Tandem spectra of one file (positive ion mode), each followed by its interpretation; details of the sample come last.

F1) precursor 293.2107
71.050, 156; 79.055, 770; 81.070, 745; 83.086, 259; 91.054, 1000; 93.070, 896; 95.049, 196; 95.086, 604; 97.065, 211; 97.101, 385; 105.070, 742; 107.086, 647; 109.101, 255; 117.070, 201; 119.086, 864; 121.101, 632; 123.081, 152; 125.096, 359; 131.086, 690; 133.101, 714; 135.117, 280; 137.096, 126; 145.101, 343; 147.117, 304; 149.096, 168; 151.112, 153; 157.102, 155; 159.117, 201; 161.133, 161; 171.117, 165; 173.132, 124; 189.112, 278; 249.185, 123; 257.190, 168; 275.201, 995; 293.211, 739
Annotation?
C18H29O3+; most likely C18H28O3 as [M+H]+. No structure assigned. Retention 559 s.
Peak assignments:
71.050 C4H7O+
79.055 C6H7+
81.070 C6H9+
83.086 C6H11+
91.054 C7H7+
93.070 C7H9+
95.049 C6H7O+
95.086 C7H11+
97.065 C6H9O+
97.101 C7H13+
105.070 C8H9+
107.086 C8H11+
109.101 C8H13+
117.070 C9H9+
119.086 C9H11+
121.101 C9H13+
123.081 C8H11O+
125.096 C8H13O+
131.086 C10H11+
133.101 C10H13+
135.117 C10H15+
137.096 C9H13O+
145.101 C11H13+
147.117 C11H15+
149.096 C10H13O+
151.112 C10H15O+
157.102 C12H13+
159.117 C12H15+
161.133 C12H17+
173.132 C13H17+
249.185 C16H25O2+ loss of C2H4O
257.190 C18H25O+ loss of 2 H2O
275.201 C18H27O2+ loss of H2O
293.211 precursor

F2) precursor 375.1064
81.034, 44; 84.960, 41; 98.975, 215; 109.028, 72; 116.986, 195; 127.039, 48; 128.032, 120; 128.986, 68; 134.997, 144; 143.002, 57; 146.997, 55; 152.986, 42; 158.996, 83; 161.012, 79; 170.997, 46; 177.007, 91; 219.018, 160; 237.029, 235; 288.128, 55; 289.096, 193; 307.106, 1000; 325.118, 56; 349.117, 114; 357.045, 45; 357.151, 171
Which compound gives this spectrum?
Unknown. Retention 563 s.

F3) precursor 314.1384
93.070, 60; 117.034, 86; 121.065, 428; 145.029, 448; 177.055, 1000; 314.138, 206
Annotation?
feruloyltyramine, C18H19NO4, [M+H]+, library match (level 2). SMILES COc1cc(C=CC(=O)NCCc2ccc(O)cc2)ccc1O. Belongs to Benzenoids > Phenols. Retention 556 s.
Peak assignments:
93.070 C7H9+
117.034 C8H5O+
121.065 C8H9O+ (*CCc1ccc(O)cc1)
145.029 C9H5O2+
177.055 C10H9O3+ feruloyl acylium
314.138 precursor

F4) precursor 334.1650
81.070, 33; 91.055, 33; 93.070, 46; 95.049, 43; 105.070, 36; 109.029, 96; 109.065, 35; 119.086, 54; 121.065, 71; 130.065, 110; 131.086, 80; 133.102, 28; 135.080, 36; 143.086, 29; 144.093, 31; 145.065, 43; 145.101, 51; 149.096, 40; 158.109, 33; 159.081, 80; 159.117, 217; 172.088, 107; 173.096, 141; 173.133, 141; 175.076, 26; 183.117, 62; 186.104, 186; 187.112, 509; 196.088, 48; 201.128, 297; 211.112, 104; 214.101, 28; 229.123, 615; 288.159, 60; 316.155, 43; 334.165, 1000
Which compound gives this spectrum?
C18H24NO5+; most likely C18H23NO5 as [M+H]+. No structure assigned. Likely class: Prenol lipids. Retention 565 s.
Peak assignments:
81.070 C6H9+
91.055 C7H7+
93.070 C7H9+
95.049 C6H7O+
105.070 C8H9+
109.029 C6H5O2+
109.065 C7H9O+
119.086 C9H11+
121.065 C8H9O+
130.065 C9H8N+
131.086 C10H11+
133.102 C10H13+
135.080 C9H11O+
143.086 C11H11+
145.065 C10H9O+
145.101 C11H13+
149.096 C10H13O+
159.081 C11H11O+
159.117 C12H15+
172.088 C12H12O+•
173.096 C12H13O+
173.133 C13H17+
175.076 C11H11O2+
183.117 C14H15+
186.104 C13H14O+•
187.112 C13H15O+
201.128 C14H17O+
211.112 C15H15O+
229.123 C15H17O2+
288.159 C17H22NO3+ loss of CH2O2
316.155 C18H22NO4+ loss of H2O
334.165 precursor

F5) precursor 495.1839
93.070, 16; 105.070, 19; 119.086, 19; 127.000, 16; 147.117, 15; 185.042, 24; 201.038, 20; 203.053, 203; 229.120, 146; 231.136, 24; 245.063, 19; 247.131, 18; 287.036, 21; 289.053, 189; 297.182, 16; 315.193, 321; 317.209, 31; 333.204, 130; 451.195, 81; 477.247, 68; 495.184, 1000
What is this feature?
C22H32NaO11+; most likely C22H32O11 as [M+Na]+. No structure assigned. Retention 563 s.
Peak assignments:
93.070 C7H9+
105.070 C8H9+
119.086 C9H11+
127.000 C3H4NaO4+
147.117 C11H15+
185.042 C6H10NaO5+
201.038 C6H10NaO6+
203.053 C6H12NaO6+
229.120 C13H18NaO2+
231.136 C13H20NaO2+
245.063 C8H14NaO7+
247.131 C13H20NaO3+
289.053 C9H14NaO9+
297.182 C18H26NaO2+
315.193 C18H28NaO3+
317.209 C18H30NaO3+
333.204 C18H30NaO4+
451.195 C21H32NaO9+ loss of CO2
495.184 precursor

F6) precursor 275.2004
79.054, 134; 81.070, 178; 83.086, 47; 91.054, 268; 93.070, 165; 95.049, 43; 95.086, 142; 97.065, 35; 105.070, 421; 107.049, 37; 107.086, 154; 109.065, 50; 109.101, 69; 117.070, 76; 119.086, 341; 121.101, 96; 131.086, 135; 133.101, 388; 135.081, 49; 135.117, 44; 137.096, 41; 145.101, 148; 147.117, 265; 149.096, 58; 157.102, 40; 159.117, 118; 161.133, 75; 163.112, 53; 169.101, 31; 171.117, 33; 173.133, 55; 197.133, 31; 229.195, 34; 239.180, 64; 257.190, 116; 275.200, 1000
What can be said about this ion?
Composition C18H27O2+; not identified further. Likely class: Fatty Acyls. Retention 550 s.
Peak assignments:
79.054 C6H7+
81.070 C6H9+
83.086 C6H11+
91.054 C7H7+
93.070 C7H9+
95.049 C6H7O+
95.086 C7H11+
97.065 C6H9O+
105.070 C8H9+
107.049 C7H7O+
107.086 C8H11+
109.065 C7H9O+
109.101 C8H13+
117.070 C9H9+
119.086 C9H11+
121.101 C9H13+
131.086 C10H11+
133.101 C10H13+
135.081 C9H11O+
135.117 C10H15+
137.096 C9H13O+
145.101 C11H13+
147.117 C11H15+
149.096 C10H13O+
157.102 C12H13+
159.117 C12H15+
161.133 C12H17+
163.112 C11H15O+
171.117 C13H15+
173.133 C13H17+
197.133 C15H17+ loss of C3H10O2
229.195 C17H25+ loss of CH2O2
239.180 C18H23+ loss of 2 H2O
257.190 C18H25O+ loss of H2O
275.200 precursor

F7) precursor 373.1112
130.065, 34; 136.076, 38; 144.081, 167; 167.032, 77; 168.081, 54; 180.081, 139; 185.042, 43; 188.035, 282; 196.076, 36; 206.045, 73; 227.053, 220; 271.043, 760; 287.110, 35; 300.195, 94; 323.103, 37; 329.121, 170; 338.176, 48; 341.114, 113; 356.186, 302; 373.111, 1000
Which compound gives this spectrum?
C14H22NaO10+; most likely C14H22O10 as [M+Na]+. No structure assigned. Retention 557 s.
Possible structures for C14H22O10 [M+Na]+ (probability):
CC(C)CC(=O)OC1OC(COC(=O)CC(=O)O)C(O)C(O)C1O (in silico): 0.09
CCC(C)C(=O)OC1OC(COC(=O)CC(=O)O)C(O)C(O)C1O (in silico): 0.04
none of these: 0.87
Peak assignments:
167.032 C6H8NaO4+
185.042 C6H10NaO5+
227.053 C8H12NaO6+
271.043 C9H12NaO8+
287.110 C11H20NaO7+ loss of C3H2O3
329.121 C13H22NaO8+ loss of CO2
373.111 precursor

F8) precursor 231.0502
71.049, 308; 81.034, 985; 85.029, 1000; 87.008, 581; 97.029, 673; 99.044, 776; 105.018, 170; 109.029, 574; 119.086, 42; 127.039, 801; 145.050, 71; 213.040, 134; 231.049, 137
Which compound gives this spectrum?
Composition C9H11O7+; not identified further. Retention 563 s.
Peak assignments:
71.049 C4H7O+
81.034 C5H5O+
85.029 C4H5O2+
87.008 C3H3O3+
97.029 C5H5O2+
99.044 C5H7O2+
105.018 C3H5O4+
109.029 C6H5O2+
127.039 C6H7O3+
145.050 C6H9O4+ loss of C3H2O3
213.040 C9H9O6+ loss of H2O
231.049 precursor

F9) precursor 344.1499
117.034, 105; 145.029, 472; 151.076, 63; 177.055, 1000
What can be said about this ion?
Neutral formula C19H21NO5 ([M+H]+); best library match n-feruloyl-3-methoxytyramine, SMILES COc1cc(C=CC(O)=NCCc2ccc(O)c(OC)c2)ccc1O. Compound class: Phenylpropanoids and polyketides / Cinnamic acids and derivatives. Retention 565 s.
Peak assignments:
117.034 C8H5O+
145.029 C9H5O2+
151.076 C9H11O2+
177.055 C10H9O3+

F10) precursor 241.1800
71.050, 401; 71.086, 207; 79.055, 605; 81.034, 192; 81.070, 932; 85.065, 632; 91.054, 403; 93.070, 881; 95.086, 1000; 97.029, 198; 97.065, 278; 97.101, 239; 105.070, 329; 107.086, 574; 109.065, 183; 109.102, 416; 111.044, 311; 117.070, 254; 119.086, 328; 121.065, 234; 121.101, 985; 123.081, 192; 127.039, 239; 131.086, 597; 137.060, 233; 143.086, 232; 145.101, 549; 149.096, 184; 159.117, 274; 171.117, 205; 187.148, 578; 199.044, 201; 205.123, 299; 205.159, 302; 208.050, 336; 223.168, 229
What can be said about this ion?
C14H25O3+; most likely C14H24O3 as [M+H]+. No structure assigned. Retention 552 s.
Peak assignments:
71.050 C4H7O+
71.086 C5H11+
79.055 C6H7+
81.034 C5H5O+
81.070 C6H9+
85.065 C5H9O+
91.054 C7H7+
93.070 C7H9+
95.086 C7H11+
97.029 C5H5O2+
97.065 C6H9O+
97.101 C7H13+
105.070 C8H9+
107.086 C8H11+
109.065 C7H9O+
109.102 C8H13+
111.044 C6H7O2+
117.070 C9H9+
119.086 C9H11+
121.065 C8H9O+
121.101 C9H13+
123.081 C8H11O+
127.039 C6H7O3+
131.086 C10H11+
143.086 C11H11+ loss of C3H14O3
145.101 C11H13+ loss of C3H12O3
159.117 C12H15+ loss of C2H10O3
171.117 C13H15+ loss of CH10O3
187.148 C14H19+ loss of 3 H2O
205.159 C14H21O+ loss of 2 H2O

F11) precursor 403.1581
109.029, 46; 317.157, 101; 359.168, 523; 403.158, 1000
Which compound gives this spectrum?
C16H28NaO10+; most likely C16H28O10 as [M+Na]+. No structure assigned. Retention 553 s.
Peak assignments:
109.029 C6H5O2+
317.157 C13H26NaO7+ loss of C3H2O3
359.168 C15H28NaO8+ loss of CO2
403.158 precursor

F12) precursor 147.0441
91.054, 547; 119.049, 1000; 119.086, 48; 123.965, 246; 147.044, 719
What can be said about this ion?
Composition C9H7O2+; not identified further. Retention 567 s.
Peak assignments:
91.054 C7H7+ loss of C2O2
119.049 C8H7O+ loss of CO
147.044 precursor

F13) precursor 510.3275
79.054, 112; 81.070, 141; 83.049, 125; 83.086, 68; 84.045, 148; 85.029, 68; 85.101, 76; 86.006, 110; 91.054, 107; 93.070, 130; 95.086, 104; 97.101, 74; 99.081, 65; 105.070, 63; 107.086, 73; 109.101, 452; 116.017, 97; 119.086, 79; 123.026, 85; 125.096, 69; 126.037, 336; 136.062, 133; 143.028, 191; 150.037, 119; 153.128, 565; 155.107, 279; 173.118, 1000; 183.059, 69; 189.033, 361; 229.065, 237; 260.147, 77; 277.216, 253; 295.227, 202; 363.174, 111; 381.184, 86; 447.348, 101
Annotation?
C24H48NO10+; most likely C24H44O10 as [M+NH4]+. No structure assigned. Retention 562 s.
Peak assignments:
79.054 C6H7+
81.070 C6H9+
83.049 C5H7O+
83.086 C6H11+
85.029 C4H5O2+
85.101 C6H13+
91.054 C7H7+
93.070 C7H9+
95.086 C7H11+
97.101 C7H13+
99.081 C6H11O+
105.070 C8H9+
107.086 C8H11+
109.101 C8H13+
119.086 C9H11+
125.096 C8H13O+
153.128 C10H17O+
155.107 C9H15O2+
173.118 C9H17O3+
277.216 C18H29O2+

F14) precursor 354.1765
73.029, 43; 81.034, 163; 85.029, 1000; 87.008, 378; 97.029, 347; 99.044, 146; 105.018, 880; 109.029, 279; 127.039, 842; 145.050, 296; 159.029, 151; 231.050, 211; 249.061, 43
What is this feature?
C14H28NO9+; most likely C14H24O9 as [M+NH4]+. No structure assigned. Likely class: Fatty Acyls. Retention 562 s.
Possible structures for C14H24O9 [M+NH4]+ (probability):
CC(C)CCOC1OC(COC(=O)CC(=O)O)C(O)C(O)C1O (in silico): 0.07
CCCCCOC1OC(COC(=O)CC(=O)O)C(O)C(O)C1O (in silico): 0.05
none of these: 0.88
Peak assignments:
73.029 C3H5O2+
81.034 C5H5O+
85.029 C4H5O2+
87.008 C3H3O3+
97.029 C5H5O2+
99.044 C5H7O2+
105.018 C3H5O4+
109.029 C6H5O2+
127.039 C6H7O3+
145.050 C6H9O4+
159.029 C6H7O5+

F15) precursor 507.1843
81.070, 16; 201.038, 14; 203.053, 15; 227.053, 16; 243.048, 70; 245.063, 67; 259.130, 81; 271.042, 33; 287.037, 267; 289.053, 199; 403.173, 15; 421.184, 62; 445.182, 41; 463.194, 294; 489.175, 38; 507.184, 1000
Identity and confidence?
C23H32NaO11+; most likely C23H32O11 as [M+Na]+. No structure assigned. Retention 562 s.
Peak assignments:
81.070 C6H9+
201.038 C6H10NaO6+
203.053 C6H12NaO6+
227.053 C8H12NaO6+
243.048 C8H12NaO7+
245.063 C8H14NaO7+
259.130 C14H20NaO3+
271.042 C9H12NaO8+
287.037 C9H12NaO9+
289.053 C9H14NaO9+
403.173 C20H28NaO7+
421.184 C20H30NaO8+ loss of C3H2O3
445.182 C22H30NaO8+ loss of CH2O3
463.194 C22H32NaO9+ loss of CO2
489.175 C23H30NaO10+ loss of H2O
507.184 precursor

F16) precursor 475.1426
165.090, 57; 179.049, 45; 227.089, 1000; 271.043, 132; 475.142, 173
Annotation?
C18H28NaO13+; most likely C18H28O13 as [M+Na]+. No structure assigned. Retention 552 s.
Peak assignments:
165.090 C8H14NaO2+
179.049 C13H7O+
227.089 C9H16NaO5+
271.043 C9H12NaO8+
475.142 precursor

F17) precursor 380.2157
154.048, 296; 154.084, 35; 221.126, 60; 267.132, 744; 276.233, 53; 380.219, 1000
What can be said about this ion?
No confident match or formula. Retention 564 s.

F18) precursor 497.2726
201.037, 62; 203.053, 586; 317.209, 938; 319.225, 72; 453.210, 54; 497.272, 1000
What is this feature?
C24H42NaO9+; most likely C24H42O9 as [M+Na]+. No structure assigned. Retention 564 s.
Peak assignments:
201.037 C6H10NaO6+
203.053 C6H12NaO6+
317.209 C18H30NaO3+
319.225 C18H32NaO3+
453.210 C21H34NaO9+ loss of C3H8
497.272 precursor

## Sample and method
Source: Solanum lycopersicum
Mass spectrometer: Q Exactive
Study design: Untargeted LC-MS profiling of tomato (Solanum lycopersicum) tissues, seedlings, soil and endophytic fungi (Ampelomyces, Penicillium). The design compares plant parts and seedling stages.
Run details: extract: methanol-water (1:1); method: Scherzo column, positive ESI, Q Exactive; material: Mesocarp
Dataset: Tomato Endophyte Positive Mode
Accession: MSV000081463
